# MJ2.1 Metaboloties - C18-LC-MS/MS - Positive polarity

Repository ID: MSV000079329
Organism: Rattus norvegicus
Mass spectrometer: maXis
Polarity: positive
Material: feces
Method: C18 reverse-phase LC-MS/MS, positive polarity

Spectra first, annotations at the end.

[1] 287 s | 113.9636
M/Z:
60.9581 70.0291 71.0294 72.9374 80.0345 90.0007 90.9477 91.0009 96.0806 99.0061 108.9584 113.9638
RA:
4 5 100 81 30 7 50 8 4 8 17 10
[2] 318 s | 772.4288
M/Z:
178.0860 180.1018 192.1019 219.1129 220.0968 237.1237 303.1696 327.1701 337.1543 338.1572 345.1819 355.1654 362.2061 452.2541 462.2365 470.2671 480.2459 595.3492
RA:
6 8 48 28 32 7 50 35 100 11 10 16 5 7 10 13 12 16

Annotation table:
1 (113.9636): No annotation.
2 (772.4288): No annotation.
